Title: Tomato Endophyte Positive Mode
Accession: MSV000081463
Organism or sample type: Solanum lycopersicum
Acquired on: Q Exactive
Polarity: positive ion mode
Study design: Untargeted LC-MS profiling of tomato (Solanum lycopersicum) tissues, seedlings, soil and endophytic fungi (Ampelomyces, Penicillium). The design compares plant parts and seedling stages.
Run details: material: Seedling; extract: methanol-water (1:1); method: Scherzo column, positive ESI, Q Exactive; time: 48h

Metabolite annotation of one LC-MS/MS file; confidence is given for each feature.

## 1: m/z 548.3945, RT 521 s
70.0654|52(C4H8N+) 73.0287|87(C3H5O2+) 81.0699|18(C6H9+) 84.0808|47(C5H10N+) 93.0699|14(C7H9+) 95.0856|13(C7H11+) 105.0697|19(C8H9+) 107.0855|19(C8H11+) 109.1011|13(C8H13+) 114.0915|18(C6H12NO+) 115.0391|17(C5H7O3+) 124.1121|28(C8H14N+) 126.1276|30(C8H16N+) 133.1013|14(C10H13+) 145.1012|23(C11H13+) 147.1169|42(C11H15+) 159.1167|29(C12H15+) 161.1326|115(C12H17+) 173.1326|22(C13H17+) 255.2107|104(C19H27+) 530.3839|87(C32H52NO5+ (loss of H2O)) 548.3948|1000(precursor)
What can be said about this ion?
The ion is C32H54NO6+. (p = 1.00)

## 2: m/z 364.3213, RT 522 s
81.0337|36 91.0542|243(C7H7+) 117.0699|73(C9H9+) 119.0855|1000(C9H11+) 226.2167|39 228.2323|31 244.2270|130(C14H30NO2+ (loss of C9H12)) 272.2582|40(C16H34NO2+ (loss of C7H8)) 364.3211|774(precursor)
What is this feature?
The ion is C23H42NO2+. Likely class: Benzene and substituted derivatives. (p = 1.00)

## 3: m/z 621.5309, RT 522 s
72.0810|53(C4H10N+) 84.0808|285(C5H10N+) 112.1120|1000(C7H14N+) 129.1386|475(C7H17N2+) 184.1696|143(C11H22NO+) 312.3001|38 329.3270|22 603.5206|26 621.5312|714(precursor)
What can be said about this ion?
The ion is C36H69N4O4+. (p = 0.97)

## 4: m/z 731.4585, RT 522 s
73.0286|122(C3H5O2+) 81.0700|527(C6H9+) 85.0285|244(C4H5O2+) 85.0649|106(C5H9O+) 95.0855|166(C7H11+) 97.0284|200(C5H5O2+) 99.0804|826(C6H11O+) 107.0854|114(C8H11+) 109.1012|619(C8H13+) 121.1011|150(C9H13+) 127.1118|231(C8H15O+) 135.1169|118(C10H15+) 147.1167|174(C11H15+) 161.1325|387(C12H17+) 215.1790|153(C16H23+) 255.2101|231(C19H27+) 257.2260|128(C19H29+) 273.2209|947(C19H29O+) 383.3310|361(C27H43O+) 401.3412|1000(C27H45O2+) 419.3518|210(C27H47O3+) 447.3467|102(C28H47O4+)
Annotation?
Likely formula C38H66O13 ([M+H]+, ion C38H67O13+). (p = 0.98)

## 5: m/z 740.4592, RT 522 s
70.0654|66(C4H8N+) 81.0700|50(C6H9+) 85.0285|239(C4H5O2+) 91.0389|49(C3H7O3+) 97.0284|117(C5H5O2+) 105.0699|53(C8H9+) 107.0855|47(C8H11+) 114.0914|45(C6H12NO+) 119.0854|35(C9H11+) 124.1120|54(C8H14N+) 126.1276|74(C8H16N+) 127.0389|76(C6H7O3+) 133.1011|33(C10H13+) 145.0495|42(C6H9O4+) 145.1011|53(C11H13+) 147.1168|83(C11H15+) 159.1170|63(C12H15+) 161.1325|166(C12H17+) 173.1326|43(C13H17+) 255.2105|123(C19H27+) 722.4487|95(C39H64NO11+ (loss of H2O)) 740.4579|1000(precursor)
What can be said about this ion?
Likely formula C39H65NO12 ([M+H]+, ion C39H66NO12+). Likely class: Steroids and steroid derivatives. (p = 0.99).
Structure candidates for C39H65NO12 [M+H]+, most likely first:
gamma-Tomatine, CC1CCC2(NC1)OC1CC3C4CCC5CC(OC6OC(CO)C(OC7OC(CO)C(O)C(O)C7O)C(O)C6O)CCC5(C)C4CCC3(C)C1C2C (0.30)
CC1CCC2(NC1)OC1CC3C4CCC5CC(OC6OC(CO)C(O)C(O)C6OC6OC(CO)C(O)C(O)C6O)CCC5(C)C4CCC3(C)C1C2C (in silico) (0.03)
other (0.67)

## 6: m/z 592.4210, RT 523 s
73.0287|24(C3H5O2+) 81.0700|22(C6H9+) 84.0808|76(C5H10N+) 85.0285|42(C4H5O2+) 91.0390|24(C3H7O3+) 93.0699|21(C7H9+) 97.0283|31(C5H5O2+) 105.0699|24(C8H9+) 107.0856|21(C8H11+) 119.0852|18(C9H11+) 128.1069|17(C7H14NO+) 133.1009|21(C10H13+) 138.1276|41(C9H16N+) 140.1434|55(C9H18N+) 145.1011|33(C11H13+) 147.1169|58(C11H15+) 159.1167|32(C12H15+) 161.1325|120(C12H17+) 173.1322|25(C13H17+) 255.2103|75(C19H27+) 574.4107|115(C34H56NO6+ (loss of H2O)) 592.4210|1000(precursor)
What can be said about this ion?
Likely formula C34H57NO7 ([M+H]+, ion C34H58NO7+). Likely class: Steroids and steroid derivatives. (p = 0.91).
Structure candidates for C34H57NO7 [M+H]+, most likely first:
CC1CCC2(OC3CC4C5CCC6CC(OC7OC(CO)C(O)C(O)C7O)CCC6(C)C5CCC4(C)C3C2C)N(C)C1 (in silico) (0.17)
other (0.83)

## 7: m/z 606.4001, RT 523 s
70.0654|80(C4H8N+) 73.0287|27(C3H5O2+) 81.0699|31(C6H9+) 85.0285|60(C4H5O2+) 93.0699|25(C7H9+) 101.0233|54(C4H5O3+) 105.0699|65(C8H9+) 107.0855|38(C8H11+) 114.0914|40(C6H12NO+) 119.0856|36(C9H11+) 124.1121|50(C8H14N+) 126.1277|52(C8H16N+) 127.0390|40(C6H7O3+) 133.1013|31(C10H13+) 145.1011|41(C11H13+) 147.1169|96(C11H15+) 159.1169|60(C12H15+) 161.1326|253(C12H17+) 173.1325|33(C13H17+) 255.2106|140(C19H27+) 588.3899|106(C34H54NO7+ (loss of H2O)) 606.4005|1000(precursor)
Which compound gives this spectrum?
The ion is C34H56NO8+. (p = 0.93)

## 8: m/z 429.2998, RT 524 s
70.0654|167 72.0811|126 81.0700|234(C6H9+) 83.0493|138(C5H7O+) 85.0649|118(C5H9O+) 93.0699|140(C7H9+) 95.0855|168(C7H11+) 105.0698|135(C8H9+) 107.0856|121(C8H11+) 121.1011|127(C9H13+) 125.0961|174(C8H13O+) 131.0855|115(C10H11+) 133.1011|176(C10H13+) 139.1117|1000(C9H15O+) 145.1011|153(C11H13+) 157.1013|209(C12H13+) 159.1171|130(C12H15+) 171.1168|120(C13H15+) 213.1639|398(C16H21+) 273.1847|274(C18H25O2+ (loss of C9H16O2)) 411.2889|199(C27H39O3+ (loss of H2O)) 429.3017|340(precursor)
Annotation?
Formula only (level 4): ion C27H41O4+; adduct uncertain.
